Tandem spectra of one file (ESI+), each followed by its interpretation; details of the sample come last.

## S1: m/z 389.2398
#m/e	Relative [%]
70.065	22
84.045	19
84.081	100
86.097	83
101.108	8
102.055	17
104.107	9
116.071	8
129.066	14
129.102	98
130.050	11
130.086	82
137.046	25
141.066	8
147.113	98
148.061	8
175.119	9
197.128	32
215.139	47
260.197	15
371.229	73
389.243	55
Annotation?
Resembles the [M+H]+ spectrum of glutaminylleucyllysine (CC(C)CC(NC(=O)C(N)CCC(N)=O)C(=O)NC(CCCCN)C(=O)O, m/z 388.2554); the precursor differs by +O -HN. Likely C17H32N4O6, observed as [M+H]+. Suggests NH replaced by O (such as amide to acid). The formula is firmer than the structure. Retention time: 0.3 min.
Fragment ions: 70.065: C4H8N+ | 84.045: C4H6NO+ | 84.081: C5H10N+ | 86.097: C5H12N+ | 101.108: C5H13N2+ | 102.055: C4H8NO2+ | 116.071: C5H10NO2+ | 129.066: C5H9N2O2+ | 129.102: C6H13N2O+ | 130.050: C5H8NO3+ | 130.086: C6H12NO2+ | 141.066: C6H9N2O2+ | 147.113: C6H15N2O2+ | 148.061: C5H10NO4+ | 175.119: C6H15N4O2+ | 197.128: C10H17N2O2+ | 215.139: C10H19N2O3+ | 260.197: C12H26N3O3+ | 371.229: C17H31N4O5+ | 389.243: C17H33N4O6+ (precursor)

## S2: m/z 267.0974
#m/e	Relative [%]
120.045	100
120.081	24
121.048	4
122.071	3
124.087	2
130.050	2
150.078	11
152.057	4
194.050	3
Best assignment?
[M+H]+ of C12H14N2O5: Aminobenzoyl-glutamate, Nc1ccc(C(=O)NC(CCC(=O)O)C(=O)O)cc1. Retention time: 0.5 min.
Fragment ions: 120.045: C7H6NO+ from *C(=O)c1ccc(N)cc1 | 120.081: C8H10N+
Ranked candidates for C12H14N2O5 [M+H]+: Aminobenzoyl-glutamate, Nc1ccc(C(=O)NC(CCC(=O)O)C(=O)O)cc1: 95% | not listed: 5%

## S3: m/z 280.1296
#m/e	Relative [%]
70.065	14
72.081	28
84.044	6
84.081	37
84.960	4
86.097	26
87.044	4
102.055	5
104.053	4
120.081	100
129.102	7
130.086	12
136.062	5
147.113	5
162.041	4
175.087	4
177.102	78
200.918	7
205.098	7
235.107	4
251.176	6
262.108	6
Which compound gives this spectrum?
Likely formula C13H17N3O4 ([M+H]+, ion C13H18N3O4+). Retention time: 0.8 min.
Fragment ions: 70.065: C4H8N+ | 72.081: C4H10N+ | 84.044: C4H6NO+ | 84.081: C5H10N+ | 86.097: C5H12N+ | 87.044: C4H7O2+ | 102.055: C4H8NO2+ | 120.081: C8H10N+ | 129.102: C6H13N2O+ | 130.086: C6H12NO2+ | 175.087: C10H11N2O+ | 177.102: C10H13N2O+ | 205.098: C11H13N2O2+ | 235.107: C12H15N2O3+
Ranked candidates for C13H17N3O4 [M+H]+: Gly-Phe-Gly, NCC(=O)NC(Cc1ccccc1)C(=O)NCC(=O)O: 16% | Gly-Gly-Phe, NCC(=O)NCC(=O)NC(Cc1ccccc1)C(=O)O: 7% | Phe-Gly-Gly, NC(Cc1ccccc1)C(=O)NCC(=O)NCC(=O)O: 6% | not listed: 71%

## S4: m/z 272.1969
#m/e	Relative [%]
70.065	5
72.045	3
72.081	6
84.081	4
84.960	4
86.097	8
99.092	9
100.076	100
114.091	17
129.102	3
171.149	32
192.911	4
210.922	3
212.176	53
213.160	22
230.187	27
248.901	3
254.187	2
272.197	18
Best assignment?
Composition C13H26N3O3+; not identified further. Retention time: 0.9 min.
Fragment ions: 70.065: C4H8N+ | 72.081: C4H10N+ | 84.081: C5H10N+ | 86.097: C5H12N+ | 99.092: C5H11N2+ | 100.076: C5H10NO+ | 114.091: C6H12NO+ | 171.149: C9H19N2O+ | 212.176: C11H22N3O+ | 213.160: C11H21N2O2+ | 230.187: C11H24N3O2+ | 272.197: C13H26N3O3+ (precursor)

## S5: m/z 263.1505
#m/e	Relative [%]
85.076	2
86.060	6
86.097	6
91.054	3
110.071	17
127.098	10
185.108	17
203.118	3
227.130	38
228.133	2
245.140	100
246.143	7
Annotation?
Level 4: C13H18N4O2 | [M+H]+. Retention time: 1.0 min.
Fragment ions: 86.060: C4H8NO+ | 86.097: C5H12N+ | 110.071: C5H8N3+ | 127.098: C5H11N4+ | 185.108: C12H13N2+ | 227.130: C13H15N4+ | 245.140: C13H17N4O+

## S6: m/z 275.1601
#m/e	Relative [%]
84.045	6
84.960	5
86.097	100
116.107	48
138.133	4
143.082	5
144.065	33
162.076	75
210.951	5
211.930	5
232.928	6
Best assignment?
Likely formula C12H22N2O5 ([M+H]+, ion C12H23N2O5+). Retention time: 1.3 min.
Fragment ions: 84.045: C4H6NO+ | 86.097: C5H12N+ | 116.107: C6H14NO+ | 143.082: C6H11N2O2+ | 144.065: C6H10NO3+ | 162.076: C6H12NO4+
Ranked candidates for C12H22N2O5 [M+H]+: COC(=O)C(CCC(=O)O)NC(=O)C(N)CC(C)C (in silico): 11% | not listed: 89%

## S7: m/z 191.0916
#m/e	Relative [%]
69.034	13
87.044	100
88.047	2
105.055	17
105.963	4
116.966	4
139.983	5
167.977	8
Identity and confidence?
Likely formula C8H14O5 ([M+H]+, ion C8H15O5+). Retention time: 1.7 min.
Fragment ions: 69.034: C4H5O+ | 87.044: C4H7O2+ | 105.055: C4H9O3+
Ranked candidates for C8H14O5 [M+H]+: CC(O)CC(=O)OC(C)CC(=O)O: 26% | not listed: 74%

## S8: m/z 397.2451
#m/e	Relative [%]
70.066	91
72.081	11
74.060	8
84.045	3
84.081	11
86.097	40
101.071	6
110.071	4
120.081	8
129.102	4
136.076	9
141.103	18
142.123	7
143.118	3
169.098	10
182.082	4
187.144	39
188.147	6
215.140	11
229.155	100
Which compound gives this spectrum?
Likely formula C19H32N4O5 ([M+H]+, ion C19H33N4O5+). Class: Polypeptides. Retention time: 2.1 min.
Fragment ions: 70.066: C4H8N+ | 72.081: C4H10N+ | 74.060: C3H8NO+ | 84.081: C5H10N+ | 86.097: C5H12N+ | 101.071: C4H9N2O+ | 120.081: C8H10N+ | 136.076: C8H10NO+ | 141.103: C7H13N2O+ | 142.123: C8H16NO+ | 169.098: C8H13N2O2+ | 187.144: C9H19N2O2+ | 215.140: C10H19N2O3+ | 229.155: C11H21N2O3+
Ranked candidates for C19H32N4O5 [M+H]+: CCC(C)C(NC(=O)C1CCCN1C(=O)C(C)NC(=O)C1CCCN1)C(=O)O (in silico): 9% | CC(C)CC(NC(=O)C1CCCN1C(=O)C(C)NC(=O)C1CCCN1)C(=O)O (in silico): 3% | not listed: 88%

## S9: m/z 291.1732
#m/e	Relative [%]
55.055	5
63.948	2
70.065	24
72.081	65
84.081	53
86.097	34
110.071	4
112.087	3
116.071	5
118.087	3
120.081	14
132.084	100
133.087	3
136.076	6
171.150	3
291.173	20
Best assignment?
Likely formula C13H26N2O3S ([M+H]+, ion C13H27N2O3S+). Retention time: 2.2 min.
Fragment ions: 55.055: C4H7+ | 70.065: C4H8N+ | 72.081: C4H10N+ | 84.081: C5H10N+ | 86.097: C5H12N+ | 116.071: C5H10NO2+ | 120.081: C8H10N+ | 132.084: C6H14NS+ | 136.076: C8H10NO+ | 291.173: C13H27N2O3S+ (precursor)

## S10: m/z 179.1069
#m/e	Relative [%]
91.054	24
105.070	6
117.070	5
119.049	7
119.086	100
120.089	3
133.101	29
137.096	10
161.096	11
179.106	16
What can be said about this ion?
Composition C11H15O2+; not identified further. Retention time: 2.7 min.
Fragment ions: 91.054: C7H7+ | 105.070: C8H9+ | 117.070: C9H9+ | 119.049: C8H7O+ | 119.086: C9H11+ | 133.101: C10H13+ | 137.096: C9H13O+ | 161.096: C11H13O+ | 179.106: C11H15O2+ (precursor)

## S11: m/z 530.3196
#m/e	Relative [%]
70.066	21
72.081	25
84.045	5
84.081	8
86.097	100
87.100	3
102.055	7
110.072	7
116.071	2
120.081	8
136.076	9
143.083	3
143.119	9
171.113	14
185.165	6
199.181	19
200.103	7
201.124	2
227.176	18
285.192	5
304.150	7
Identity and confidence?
Likely formula C24H43N5O8 ([M+H]+, ion C24H44N5O8+). Retention time: 2.9 min.
Fragment ions: 70.066: C4H8N+ | 72.081: C4H10N+ | 84.045: C4H6NO+ | 84.081: C5H10N+ | 86.097: C5H12N+ | 102.055: C4H8NO2+ | 110.072: C5H8N3+ | 120.081: C8H10N+ | 136.076: C8H10NO+ | 143.119: C7H15N2O+ | 171.113: C8H15N2O2+ | 185.165: C10H21N2O+ | 199.181: C11H23N2O+ | 200.103: C8H14N3O3+ | 227.176: C12H23N2O2+ | 285.192: C13H25N4O3+ | 304.150: C12H22N3O6+

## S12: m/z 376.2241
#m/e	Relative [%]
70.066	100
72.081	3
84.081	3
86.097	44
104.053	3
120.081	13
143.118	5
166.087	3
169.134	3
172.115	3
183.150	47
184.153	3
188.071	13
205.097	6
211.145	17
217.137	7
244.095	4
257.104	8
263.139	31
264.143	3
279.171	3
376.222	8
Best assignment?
Likely formula C20H29N3O4 ([M+H]+, ion C20H30N3O4+). Retention time: 3.0 min.
Fragment ions: 70.066: C4H8N+ | 86.097: C5H12N+ | 120.081: C8H10N+ | 143.118: C7H15N2O+ | 183.150: C10H19N2O+ | 188.071: C11H10NO2+ | 205.097: C11H13N2O2+ | 211.145: C11H19N2O2+ | 263.139: C14H19N2O3+ | 376.222: C20H30N3O4+ (precursor)

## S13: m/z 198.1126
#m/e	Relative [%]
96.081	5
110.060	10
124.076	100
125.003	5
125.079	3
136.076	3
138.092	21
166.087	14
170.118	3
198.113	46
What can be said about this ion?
Likely formula C10H15NO3 ([M+H]+, ion C10H16NO3+). Retention time: 3.0 min.
Fragment ions: 96.081: C6H10N+ | 110.060: C6H8NO+ | 124.076: C7H10NO+ | 138.092: C8H12NO+ | 166.087: C9H12NO2+ | 198.113: C10H16NO3+ (precursor)

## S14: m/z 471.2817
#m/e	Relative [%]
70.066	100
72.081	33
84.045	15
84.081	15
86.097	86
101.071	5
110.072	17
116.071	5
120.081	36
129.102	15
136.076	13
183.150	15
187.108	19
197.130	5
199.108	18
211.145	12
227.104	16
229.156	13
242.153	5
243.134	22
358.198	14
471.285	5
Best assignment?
Likely formula C22H38N4O7 ([M+H]+, ion C22H39N4O7+). Retention time: 3.1 min.
Fragment ions: 70.066: C4H8N+ | 72.081: C4H10N+ | 84.045: C4H6NO+ | 84.081: C5H10N+ | 86.097: C5H12N+ | 101.071: C4H9N2O+ | 110.072: C5H8N3+ | 116.071: C5H10NO2+ | 120.081: C8H10N+ | 129.102: C6H13N2O+ | 136.076: C8H10NO+ | 183.150: C10H19N2O+ | 187.108: C8H15N2O3+ | 197.130: C10H17N2O2+ | 199.108: C9H15N2O3+ | 211.145: C11H19N2O2+ | 227.104: C10H15N2O4+ | 229.156: C11H21N2O3+ | 243.134: C11H19N2O4+ | 358.198: C16H28N3O6+ | 471.285: C22H39N4O7+ (precursor)

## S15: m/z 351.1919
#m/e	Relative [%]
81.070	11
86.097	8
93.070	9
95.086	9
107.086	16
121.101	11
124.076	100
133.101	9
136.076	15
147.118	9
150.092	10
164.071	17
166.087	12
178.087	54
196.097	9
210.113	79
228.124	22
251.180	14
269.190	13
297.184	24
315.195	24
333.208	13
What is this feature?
Composition C18H27N2O5+; not identified further. This ion alone may not settle the call. Retention time: 3.2 min.
Fragment ions: 81.070: C6H9+ | 86.097: C5H12N+ | 93.070: C7H9+ | 95.086: C7H11+ | 107.086: C8H11+ | 121.101: C9H13+ | 124.076: C7H10NO+ | 133.101: C10H13+ | 136.076: C8H10NO+ | 150.092: C9H12NO+ | 164.071: C9H10NO2+ | 166.087: C9H12NO2+ | 178.087: C10H12NO2+ | 196.097: C10H14NO3+ | 210.113: C11H16NO3+ | 228.124: C11H18NO4+

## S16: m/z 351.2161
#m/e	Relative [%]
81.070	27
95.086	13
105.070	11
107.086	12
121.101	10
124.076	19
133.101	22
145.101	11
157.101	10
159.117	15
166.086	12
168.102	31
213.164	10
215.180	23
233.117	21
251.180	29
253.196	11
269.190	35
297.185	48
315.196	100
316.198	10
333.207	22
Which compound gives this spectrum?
Composition C20H31O5+; not identified further. Retention time: 3.3 min.
Fragment ions: 81.070: C6H9+ | 95.086: C7H11+ | 105.070: C8H9+ | 107.086: C8H11+ | 121.101: C9H13+ | 133.101: C10H13+ | 145.101: C11H13+ | 157.101: C12H13+ | 159.117: C12H15+ | 213.164: C16H21+ | 215.180: C16H23+ | 233.117: C14H17O3+ | 251.180: C19H23+ | 253.196: C19H25+ | 269.190: C19H25O+ | 297.185: C20H25O2+ | 315.196: C20H27O3+ | 333.207: C20H29O4+

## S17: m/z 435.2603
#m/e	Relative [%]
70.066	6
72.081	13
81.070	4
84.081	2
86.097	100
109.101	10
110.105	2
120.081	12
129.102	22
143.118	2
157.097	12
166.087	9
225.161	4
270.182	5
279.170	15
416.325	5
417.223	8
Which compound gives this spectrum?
Likely formula C22H34N4O5 ([M+H]+, ion C22H35N4O5+). Retention time: 3.3 min.
Fragment ions: 70.066: C4H8N+ | 72.081: C4H10N+ | 86.097: C5H12N+ | 109.101: C8H13+ | 120.081: C8H10N+ | 129.102: C6H13N2O+ | 157.097: C7H13N2O2+ | 166.087: C9H12NO2+ | 225.161: C12H21N2O2+ | 270.182: C13H24N3O3+ | 279.170: C15H23N2O3+
Ranked candidates for C22H34N4O5 [M+H]+: CC(C)CC(NC(=O)CNC(=O)C(N)C(C)C)C(=O)NC(Cc1ccccc1)C(=O)O (in silico): 14% | not listed: 86%

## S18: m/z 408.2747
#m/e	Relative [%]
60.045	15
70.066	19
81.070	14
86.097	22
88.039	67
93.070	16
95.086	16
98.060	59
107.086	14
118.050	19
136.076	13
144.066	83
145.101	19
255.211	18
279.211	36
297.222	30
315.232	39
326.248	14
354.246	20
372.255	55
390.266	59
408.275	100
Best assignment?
Composition C23H38NO5+; not identified further. Retention time: 3.4 min.
Fragment ions: 60.045: C2H6NO+ | 70.066: C4H8N+ | 81.070: C6H9+ | 86.097: C5H12N+ | 88.039: C3H6NO2+ | 93.070: C7H9+ | 95.086: C7H11+ | 98.060: C5H8NO+ | 107.086: C8H11+ | 118.050: C4H8NO3+ | 136.076: C8H10NO+ | 144.066: C6H10NO3+ | 145.101: C11H13+ | 255.211: C19H27+ | 279.211: C21H27+ | 297.222: C21H29O+ | 315.232: C21H31O2+ | 326.248: C22H32NO+ | 372.255: C23H34NO3+ | 390.266: C23H36NO4+ | 408.275: C23H38NO5+ (precursor)

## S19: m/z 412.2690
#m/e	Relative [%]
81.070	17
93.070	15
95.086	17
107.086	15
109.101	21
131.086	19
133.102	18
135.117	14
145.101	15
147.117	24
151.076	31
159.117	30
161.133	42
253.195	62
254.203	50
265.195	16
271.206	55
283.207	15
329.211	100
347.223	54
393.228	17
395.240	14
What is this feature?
Tentative composition C22H38NO6+. Retention time: 3.5 min.
Fragment ions: 81.070: C6H9+ | 93.070: C7H9+ | 95.086: C7H11+ | 107.086: C8H11+ | 109.101: C8H13+ | 131.086: C10H11+ | 133.102: C10H13+ | 135.117: C10H15+ | 145.101: C11H13+ | 147.117: C11H15+ | 151.076: C9H11O2+ | 159.117: C12H15+ | 161.133: C12H17+ | 253.195: C19H25+ | 254.203: C19H26+• | 265.195: C20H25+ | 271.206: C19H27O+ | 283.207: C20H27O+ | 329.211: C21H29O3+ | 347.223: C21H31O4+

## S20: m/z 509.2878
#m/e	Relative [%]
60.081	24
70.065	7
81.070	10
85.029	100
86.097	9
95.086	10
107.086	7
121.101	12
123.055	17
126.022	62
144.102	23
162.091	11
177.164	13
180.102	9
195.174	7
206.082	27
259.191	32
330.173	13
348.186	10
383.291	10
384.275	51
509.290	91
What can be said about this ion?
Likely formula C23H44N2O8S ([M+H]+, ion C23H45N2O8S+). Class: Fatty Acyls. Retention time: 3.8 min.
Fragment ions: 60.081: C3H10N+ | 70.065: C4H8N+ | 81.070: C6H9+ | 85.029: C4H5O2+ | 86.097: C5H12N+ | 95.086: C7H11+ | 107.086: C8H11+ | 121.101: C9H13+ | 123.055: C6H7N2O+ | 126.022: C2H8NO3S+ | 144.102: C7H14NO2+ | 162.091: C10H12NO+ | 177.164: C13H21+ | 180.102: C10H14NO2+ | 195.174: C13H23O+ | 206.082: C11H12NO3+ | 259.191: C14H27O4+ | 330.173: C16H28NO4S+ | 348.186: C16H30NO5S+ | 383.291: C21H39N2O4+ | 384.275: C21H38NO5+ | 509.290: C23H45N2O8S+ (precursor)
Ranked candidates for C23H44N2O8S [M+H]+: C[N+](C)(C)CC(CC(=O)[O-])OC(=O)CCCCCCCCCCCCC(=O)NCCS(=O)(=O)O (in silico): 22% | not listed: 78%
